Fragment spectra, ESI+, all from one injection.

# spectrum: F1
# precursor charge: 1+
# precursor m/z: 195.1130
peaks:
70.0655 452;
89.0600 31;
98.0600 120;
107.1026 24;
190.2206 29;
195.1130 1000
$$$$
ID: Ion C10H15N2O2+, likely [M+H]+ of C10H14N2O2; structure open. Eluted at 0.8 min.
Assigned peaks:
m/z 70.0655 C4H8N+
m/z 98.0600 C5H8NO+
m/z 195.1130 precursor
Possible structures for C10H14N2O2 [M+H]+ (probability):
O=C1C2CCCN2C(=O)C2CCCN12: 0.43
4-methyl-1-(4-methyl-5-oxopyrrolidin-2-yl)-2H-pyrrol-5-one, CC1=CCN(C2CC(C)C(=O)N2)C1=O: 0.04
6-(3-methyl-5-oxo-2H-pyrrol-1-yl)piperidin-2-one, CC1=CC(=O)N(C2CCCC(=O)N2)C1: 0.03
other: 0.50

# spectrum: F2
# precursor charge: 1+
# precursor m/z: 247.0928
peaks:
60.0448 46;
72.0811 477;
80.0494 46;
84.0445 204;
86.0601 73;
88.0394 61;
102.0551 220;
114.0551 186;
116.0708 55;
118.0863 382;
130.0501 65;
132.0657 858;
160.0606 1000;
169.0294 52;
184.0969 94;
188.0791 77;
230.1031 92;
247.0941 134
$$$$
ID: Composition C9H15N2O6+; not identified further. Likely class: Carboxylic acids and derivatives. Eluted at 0.4 min.
Assigned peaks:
m/z 60.0448 C2H6NO+
m/z 72.0811 C4H10N+
m/z 80.0494 C5H6N+
m/z 84.0445 C4H6NO+
m/z 86.0601 C4H8NO+
m/z 88.0394 C3H6NO2+
m/z 102.0551 C4H8NO2+
m/z 114.0551 C5H8NO2+
m/z 116.0708 C5H10NO2+
m/z 118.0863 C5H12NO2+
m/z 130.0501 C5H8NO3+
m/z 132.0657 C5H10NO3+
m/z 160.0606 C6H10NO4+
m/z 247.0941 precursor
Possible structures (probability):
O=C(O)CN(CO)CCN(CC(=O)O)CC(=O)O as [M+H-H2O]+: 0.30
C=[N+](CCN(CC(=O)O)CC(=O)O)CC(=O)O as [M]+: 0.09
other: 0.61

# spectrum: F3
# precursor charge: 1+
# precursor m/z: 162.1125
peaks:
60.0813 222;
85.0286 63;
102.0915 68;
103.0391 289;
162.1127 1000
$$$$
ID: Composition C7H16NO3+; not identified further. Eluted at 0.3 min.
Assigned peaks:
m/z 60.0813 C3H10N+
m/z 85.0286 C4H5O2+
m/z 102.0915 C5H12NO+
m/z 103.0391 C4H7O3+
m/z 162.1127 precursor

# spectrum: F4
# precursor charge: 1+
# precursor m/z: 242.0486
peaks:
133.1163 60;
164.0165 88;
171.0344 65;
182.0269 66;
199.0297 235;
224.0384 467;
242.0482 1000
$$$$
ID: Ion C10H12NO4S+, likely [M+H]+ of C10H11NO4S; structure open. Eluted at 2.2 min.
Assigned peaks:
m/z 164.0165 C8H6NOS+
m/z 171.0344 C7H9NO2S+•
m/z 182.0269 C8H8NO2S+
m/z 199.0297 C8H9NO3S+•
m/z 224.0384 C10H10NO3S+
m/z 242.0482 precursor

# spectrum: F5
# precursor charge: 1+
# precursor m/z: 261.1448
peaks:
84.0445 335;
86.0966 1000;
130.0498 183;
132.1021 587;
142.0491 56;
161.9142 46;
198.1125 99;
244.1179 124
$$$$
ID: Putatively gamma-Glutamylleucine (C11H20N2O5, [M+H]+): CC(C)CC(NC(=O)CCC(N)C(=O)O)C(=O)O Regioisomers cannot be ruled out by MS2. Belongs to Organic acids and derivatives / Carboxylic acids and derivatives. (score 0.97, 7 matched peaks). Eluted at 0.8 min.
Assigned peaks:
m/z 84.0445 C4H6NO+
m/z 86.0966 C5H12N+
m/z 130.0498 C5H8NO3+
m/z 132.1021 C6H14NO2+
m/z 142.0491 C6H8NO3+
m/z 198.1125 C10H16NO3+
m/z 244.1179 C11H18NO5+

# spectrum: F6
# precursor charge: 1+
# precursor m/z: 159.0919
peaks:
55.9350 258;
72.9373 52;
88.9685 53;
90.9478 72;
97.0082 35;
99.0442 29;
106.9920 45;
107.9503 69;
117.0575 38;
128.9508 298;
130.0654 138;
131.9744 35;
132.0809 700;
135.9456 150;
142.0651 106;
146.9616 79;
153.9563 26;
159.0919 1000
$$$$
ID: Composition C10H11N2+; not identified further. Eluted at 0.8 min.
Assigned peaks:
m/z 130.0654 C9H8N+
m/z 132.0809 C9H10N+
m/z 142.0651 C10H8N+
m/z 159.0919 precursor

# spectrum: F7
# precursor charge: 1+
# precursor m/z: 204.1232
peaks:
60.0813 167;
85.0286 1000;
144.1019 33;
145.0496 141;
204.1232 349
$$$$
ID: Composition C9H18NO4+; not identified further. Likely class: Carboxylic acids and derivatives. Eluted at 0.3 min.
Assigned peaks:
m/z 60.0813 C3H10N+
m/z 85.0286 C4H5O2+
m/z 145.0496 C6H9O4+
m/z 204.1232 precursor

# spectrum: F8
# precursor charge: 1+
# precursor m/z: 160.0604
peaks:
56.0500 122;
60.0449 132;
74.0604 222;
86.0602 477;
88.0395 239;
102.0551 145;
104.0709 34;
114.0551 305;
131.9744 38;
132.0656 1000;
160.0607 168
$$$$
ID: Composition C6H10NO4+; not identified further. Likely class: Carboxylic acids and derivatives. May be an in-source fragment. Eluted at 0.4 min.
Assigned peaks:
m/z 56.0500 C3H6N+
m/z 60.0449 C2H6NO+
m/z 74.0604 C3H8NO+
m/z 86.0602 C4H8NO+
m/z 88.0395 C3H6NO2+
m/z 102.0551 C4H8NO2+
m/z 114.0551 C5H8NO2+
m/z 132.0656 C5H10NO3+
m/z 160.0607 precursor

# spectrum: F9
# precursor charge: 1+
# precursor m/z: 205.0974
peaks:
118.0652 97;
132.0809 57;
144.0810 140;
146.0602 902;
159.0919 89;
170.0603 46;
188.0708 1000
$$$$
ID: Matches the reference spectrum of Tryptophan. Formula C11H12N2O2, ion [M+H]+, structure NC(Cc1c[nH]c2ccccc12)C(=O)O. The isomer O=C(O)CNCc1c[nH]c2ccccc12 fits about as well. Compound class: Indoles and derivatives. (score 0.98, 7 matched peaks). Eluted at 0.9 min.
Assigned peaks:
m/z 118.0652 C8H8N+
m/z 132.0809 C9H10N+
m/z 144.0810 C10H10N+
m/z 146.0602 C9H8NO+
m/z 159.0919 C10H11N2+
m/z 170.0603 C11H8NO+
m/z 188.0708 C11H10NO2+

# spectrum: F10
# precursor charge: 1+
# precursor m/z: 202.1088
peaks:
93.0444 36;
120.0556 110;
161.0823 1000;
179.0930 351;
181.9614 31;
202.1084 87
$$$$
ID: Composition C10H12N5+; not identified further. Eluted at 0.2 min.
Assigned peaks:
m/z 120.0556 C6H6N3+
m/z 161.0823 C8H9N4+
m/z 202.1084 precursor

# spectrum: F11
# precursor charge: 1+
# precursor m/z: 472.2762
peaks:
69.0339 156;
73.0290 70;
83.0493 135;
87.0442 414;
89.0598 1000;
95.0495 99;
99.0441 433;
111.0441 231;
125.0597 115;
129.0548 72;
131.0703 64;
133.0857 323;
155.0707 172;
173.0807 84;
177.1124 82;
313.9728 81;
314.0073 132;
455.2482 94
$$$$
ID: Ion C20H42NO11+, likely [M+NH4]+ of C20H38O11; structure open. Eluted at 2.3 min.
Assigned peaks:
m/z 69.0339 C4H5O+
m/z 73.0290 C3H5O2+
m/z 83.0493 C5H7O+
m/z 87.0442 C4H7O2+
m/z 89.0598 C4H9O2+
m/z 95.0495 C6H7O+
m/z 99.0441 C5H7O2+
m/z 111.0441 C6H7O2+
m/z 125.0597 C7H9O2+
m/z 129.0548 C6H9O3+
m/z 131.0703 C6H11O3+
m/z 133.0857 C6H13O3+
m/z 155.0707 C8H11O3+
m/z 173.0807 C8H13O4+
m/z 177.1124 C8H17O4+
m/z 455.2482 C20H39O11+
Possible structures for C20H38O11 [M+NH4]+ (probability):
OCCOCCOCCOCCOC1COC2C(OCCOCCOCCO)COC12 (in silico): 0.12
OCCOCCOCCOCCOC=COC=COCCOCCOCCOCCO (in silico): 0.03
other: 0.85

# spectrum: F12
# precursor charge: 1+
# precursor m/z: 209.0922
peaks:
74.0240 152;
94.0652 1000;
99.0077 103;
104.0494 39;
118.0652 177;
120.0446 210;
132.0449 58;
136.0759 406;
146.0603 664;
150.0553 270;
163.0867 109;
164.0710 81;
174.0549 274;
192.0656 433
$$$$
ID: Level 2: Kynurenine | C10H12N2O3 | [M+H]+ | Nc1ccccc1C(=O)CC(N)C(=O)O. Class: Organic oxygen compounds / Organooxygen compounds. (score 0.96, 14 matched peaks). Eluted at 0.4 min.
Assigned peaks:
m/z 74.0240 C2H4NO2+
m/z 94.0652 C6H8N+
m/z 99.0077 C4H3O3+
m/z 104.0494 C7H6N+
m/z 118.0652 C8H8N+
m/z 120.0446 C7H6NO+
m/z 132.0449 C8H6NO+
m/z 136.0759 C8H10NO+
m/z 146.0603 C9H8NO+
m/z 150.0553 C8H8NO2+
m/z 163.0867 C9H11N2O+
m/z 164.0710 C9H10NO2+
m/z 174.0549 C10H8NO2+
m/z 192.0656 C10H10NO3+

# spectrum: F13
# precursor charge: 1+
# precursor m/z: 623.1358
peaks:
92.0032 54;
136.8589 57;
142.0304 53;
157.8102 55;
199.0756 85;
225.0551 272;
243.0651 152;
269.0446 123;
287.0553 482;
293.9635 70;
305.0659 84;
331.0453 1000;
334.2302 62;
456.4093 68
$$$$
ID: Unknown. Eluted at 0.4 min.

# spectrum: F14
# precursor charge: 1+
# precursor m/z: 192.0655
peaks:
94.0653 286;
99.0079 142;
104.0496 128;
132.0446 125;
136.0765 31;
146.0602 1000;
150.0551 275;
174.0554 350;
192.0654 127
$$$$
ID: Composition C10H10NO3+; not identified further. Possibly an in-source product of F12. Eluted at 0.4 min.
Assigned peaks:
m/z 94.0653 C6H8N+
m/z 99.0079 C4H3O3+
m/z 104.0496 C7H6N+
m/z 132.0446 C8H6NO+
m/z 146.0602 C9H8NO+
m/z 150.0551 C8H8NO2+
m/z 174.0554 C10H8NO2+
m/z 192.0654 precursor

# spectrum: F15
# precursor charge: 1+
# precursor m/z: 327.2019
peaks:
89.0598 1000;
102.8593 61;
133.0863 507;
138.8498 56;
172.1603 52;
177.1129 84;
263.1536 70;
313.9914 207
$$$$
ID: heptaethylene glycol, OCCOCCOCCOCCOCCOCCOCCO; C14H30O8, [M+H]+. No standard was run. Likely class: Organooxygen compounds. Eluted at 2.0 min.
Assigned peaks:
m/z 89.0598 C4H9O2+
m/z 133.0863 C6H13O3+
m/z 177.1129 C8H17O4+
Possible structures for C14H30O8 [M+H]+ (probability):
heptaethylene glycol, OCCOCCOCCOCCOCCOCCOCCO: 0.94
other: 0.06

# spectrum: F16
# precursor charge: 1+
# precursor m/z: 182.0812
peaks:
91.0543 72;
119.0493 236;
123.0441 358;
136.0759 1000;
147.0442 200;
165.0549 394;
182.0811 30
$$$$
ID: Putatively Tyrosine (C9H11NO3, [M+H]+): NC(Cc1ccc(O)cc1)C(=O)O. Compound class: Organic acids and derivatives / Carboxylic acids and derivatives. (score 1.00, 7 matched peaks). Eluted at 0.4 min.
Assigned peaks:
m/z 91.0543 C7H7+
m/z 119.0493 C8H7O+
m/z 123.0441 C7H7O2+
m/z 136.0759 C8H10NO+
m/z 147.0442 C9H7O2+
m/z 165.0549 C9H9O3+
m/z 182.0811 precursor

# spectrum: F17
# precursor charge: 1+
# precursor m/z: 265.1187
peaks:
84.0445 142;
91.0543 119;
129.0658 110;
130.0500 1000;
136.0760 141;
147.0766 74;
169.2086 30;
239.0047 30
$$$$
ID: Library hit: Phenylacetylglutamine; C13H16N2O4; [M+H]+; NC(=O)CCC(NC(=O)Cc1ccccc1)C(=O)O. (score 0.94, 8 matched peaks). Eluted at 1.4 min.
Assigned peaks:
m/z 84.0445 C4H6NO+
m/z 91.0543 C7H7+ benzyl/tropylium
m/z 129.0658 C5H9N2O2+
m/z 130.0500 C5H8NO3+
m/z 136.0760 C8H10NO+
m/z 147.0766 C5H11N2O3+

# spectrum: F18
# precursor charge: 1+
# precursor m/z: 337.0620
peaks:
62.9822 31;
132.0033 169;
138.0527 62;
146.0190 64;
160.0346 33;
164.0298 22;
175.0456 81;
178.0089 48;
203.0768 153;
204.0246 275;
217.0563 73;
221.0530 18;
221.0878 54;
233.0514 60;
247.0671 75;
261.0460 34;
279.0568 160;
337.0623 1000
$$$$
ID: Unknown. Eluted at 0.3 min.

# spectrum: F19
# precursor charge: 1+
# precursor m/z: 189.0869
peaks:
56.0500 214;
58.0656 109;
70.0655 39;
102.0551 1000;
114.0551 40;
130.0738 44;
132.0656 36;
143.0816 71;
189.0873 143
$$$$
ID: Composition C7H13N2O4+; not identified further. Likely class: Carboxylic acids and derivatives. May be an in-source fragment. Eluted at 0.4 min.
Assigned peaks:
m/z 56.0500 C3H6N+
m/z 58.0656 C3H8N+
m/z 102.0551 C4H8NO2+
m/z 114.0551 C5H8NO2+
m/z 143.0816 C6H11N2O2+
m/z 189.0873 precursor

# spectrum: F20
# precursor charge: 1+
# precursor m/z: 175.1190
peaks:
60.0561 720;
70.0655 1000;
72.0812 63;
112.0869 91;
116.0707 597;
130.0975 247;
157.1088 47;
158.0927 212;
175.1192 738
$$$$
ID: [M+H]+ of Arginine (C6H14N4O2); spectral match. OC(=O)C(N)CCCNC(=N)N. Compound class: Organic acids and derivatives / Carboxylic acids and derivatives. Eluted at 0.4 min.
Assigned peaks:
m/z 70.0655 C4H8N+
m/z 72.0812 C4H10N+
m/z 112.0869 C5H10N3+
m/z 116.0707 C5H10NO2+
m/z 130.0975 C5H12N3O+
m/z 157.1088 C6H13N4O+
m/z 158.0927 C6H12N3O2+
m/z 175.1192 precursor

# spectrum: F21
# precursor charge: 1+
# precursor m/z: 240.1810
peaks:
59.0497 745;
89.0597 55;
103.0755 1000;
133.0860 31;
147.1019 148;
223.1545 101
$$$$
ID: Tetraglyme, COCCOCCOCCOCCOC; C10H22O5, [M+NH4]+. No standard was run. Likely class: Organooxygen compounds. Eluted at 2.2 min.
Assigned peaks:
m/z 59.0497 C3H7O+
m/z 89.0597 C4H9O2+
m/z 103.0755 C5H11O2+
m/z 147.1019 C7H15O3+
m/z 223.1545 C10H23O5+
Possible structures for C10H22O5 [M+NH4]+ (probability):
Tetraglyme, COCCOCCOCCOCCOC: 0.99
other: 0.01

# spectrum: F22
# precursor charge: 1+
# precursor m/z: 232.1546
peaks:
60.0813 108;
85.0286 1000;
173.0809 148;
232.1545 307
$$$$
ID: Level 3: CAR 4:0 | C11H21NO4 | [M+H]+. Eluted at 0.4 min.
Assigned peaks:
m/z 60.0813 C3H10N+
m/z 85.0286 C4H5O2+
m/z 173.0809 C8H13O4+
m/z 232.1545 precursor

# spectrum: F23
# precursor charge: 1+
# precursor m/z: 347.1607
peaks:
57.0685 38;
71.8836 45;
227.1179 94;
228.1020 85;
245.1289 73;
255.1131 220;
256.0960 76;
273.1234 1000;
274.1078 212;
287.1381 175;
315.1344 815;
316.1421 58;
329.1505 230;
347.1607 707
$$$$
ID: Composition C18H23N2O5+; not identified further. Eluted at 2.4 min.
Assigned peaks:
m/z 227.1179 C14H15N2O+
m/z 228.1020 C14H14NO2+
m/z 245.1289 C14H17N2O2+
m/z 255.1131 C15H15N2O2+
m/z 273.1234 C15H17N2O3+
m/z 274.1078 C15H16NO4+
m/z 315.1344 C17H19N2O4+
m/z 329.1505 C18H21N2O4+
m/z 347.1607 precursor

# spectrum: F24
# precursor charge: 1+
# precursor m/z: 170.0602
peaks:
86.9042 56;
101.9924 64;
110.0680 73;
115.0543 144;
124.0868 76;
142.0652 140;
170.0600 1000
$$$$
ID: Composition C11H8NO+; not identified further. Eluted at 0.7 min.
Assigned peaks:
m/z 115.0543 C9H7+
m/z 142.0652 C10H8N+
m/z 170.0600 precursor
Possible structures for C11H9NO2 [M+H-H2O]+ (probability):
Indoleacrylic acid, O=C(O)C=Cc1c[nH]c2ccccc12: 0.30
3-amino-2-naphthoic acid, Nc1cc2ccccc2cc1C(=O)O: 0.03
other: 0.67

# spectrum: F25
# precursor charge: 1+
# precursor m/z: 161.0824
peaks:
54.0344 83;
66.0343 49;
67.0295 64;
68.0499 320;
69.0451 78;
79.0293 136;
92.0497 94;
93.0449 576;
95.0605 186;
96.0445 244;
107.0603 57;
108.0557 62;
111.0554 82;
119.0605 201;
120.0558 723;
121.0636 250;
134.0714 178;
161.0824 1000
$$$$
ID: Composition C8H9N4+; not identified further. Eluted at 0.0 min.
Assigned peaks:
m/z 54.0344 C3H4N+
m/z 66.0343 C4H4N+
m/z 67.0295 C3H3N2+
m/z 68.0499 C4H6N+
m/z 69.0451 C3H5N2+
m/z 79.0293 C4H3N2+
m/z 92.0497 C6H6N+
m/z 93.0449 C5H5N2+
m/z 95.0605 C5H7N2+
m/z 107.0603 C6H7N2+
m/z 108.0557 C5H6N3+
m/z 119.0605 C7H7N2+
m/z 120.0558 C6H6N3+
m/z 121.0636 C6H7N3+•
m/z 134.0714 C7H8N3+
m/z 161.0824 precursor

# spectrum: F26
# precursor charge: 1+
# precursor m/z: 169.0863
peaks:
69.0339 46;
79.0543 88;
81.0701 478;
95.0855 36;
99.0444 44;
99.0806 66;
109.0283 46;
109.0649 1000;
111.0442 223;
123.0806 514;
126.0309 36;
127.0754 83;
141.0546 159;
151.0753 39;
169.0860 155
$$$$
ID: Ion C9H13O3+, likely [M+H]+ of C9H12O3; structure open. Eluted at 2.0 min.
Assigned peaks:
m/z 69.0339 C4H5O+
m/z 79.0543 C6H7+
m/z 81.0701 C6H9+
m/z 99.0444 C5H7O2+
m/z 99.0806 C6H11O+
m/z 109.0283 C6H5O2+
m/z 109.0649 C7H9O+
m/z 111.0442 C6H7O2+
m/z 123.0806 C8H11O+
m/z 127.0754 C7H11O2+
m/z 141.0546 C7H9O3+
m/z 169.0860 precursor
Possible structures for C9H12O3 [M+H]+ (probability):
3-methyl-2-(3-oxobutyl)-2H-furan-5-one, CC(=O)CCC1OC(=O)C=C1C: 0.24
CC(=O)CCC1=C(C)COC1=O (in silico): 0.08
3,5-dimethyl-5-(2-oxopropyl)furan-2-one, CC(=O)CC1(C)C=C(C)C(=O)O1: 0.05
2-(3-oxobutyl)cyclopentane-1,3-dione, CC(=O)CCC1C(=O)CCC1=O: 0.03
other: 0.60

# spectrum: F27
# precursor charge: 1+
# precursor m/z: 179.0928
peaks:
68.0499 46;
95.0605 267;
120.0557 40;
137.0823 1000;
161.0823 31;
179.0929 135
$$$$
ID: Composition C8H11N4O+; not identified further. Eluted at 0.0 min.
Assigned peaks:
m/z 68.0499 C4H6N+
m/z 95.0605 C5H7N2+
m/z 137.0823 C6H9N4+
m/z 179.0929 precursor

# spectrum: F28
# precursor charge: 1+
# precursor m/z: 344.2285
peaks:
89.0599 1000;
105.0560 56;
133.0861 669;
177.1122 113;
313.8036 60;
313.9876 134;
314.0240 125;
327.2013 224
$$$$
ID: heptaethylene glycol, OCCOCCOCCOCCOCCOCCOCCO; C14H30O8, [M+NH4]+. No standard was run. Likely class: Organooxygen compounds. Eluted at 2.0 min.
Assigned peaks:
m/z 89.0599 C4H9O2+
m/z 133.0861 C6H13O3+
m/z 177.1122 C8H17O4+
m/z 327.2013 C14H31O8+
Possible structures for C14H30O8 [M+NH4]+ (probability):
heptaethylene glycol, OCCOCCOCCOCCOCCOCCOCCO: 0.94
other: 0.06

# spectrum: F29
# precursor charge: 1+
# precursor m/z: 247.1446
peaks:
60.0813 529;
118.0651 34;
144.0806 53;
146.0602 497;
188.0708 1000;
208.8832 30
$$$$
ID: [M+H]+, C14H18N2O2, c1ccc2c(CC(C(=O)[O-])[N+](C)(C)C)c[nH]c2c1, Hypaphorine [level 2]. (Organic acids and derivatives > Carboxylic acids and derivatives). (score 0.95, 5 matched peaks). Eluted at 1.2 min.
Assigned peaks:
m/z 60.0813 C3H10N+ protonated trimethylamine
m/z 118.0651 C8H8N+
m/z 144.0806 C10H10N+
m/z 146.0602 C9H8NO+
m/z 188.0708 C11H10NO2+

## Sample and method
Source: Homo sapiens
Acquired on: Q Exactive
Study design: Untargeted LC-MS/MS profiling of plasma from patients with osteoarthritis. The runs are individual patient samples together with pooled QC and blanks, with no comparison groups.
This injection: clinical group: osteoarthritis; material: plasma
Project: 05122022 Osteoarthritis plasma
Tags: plasma, arthritis
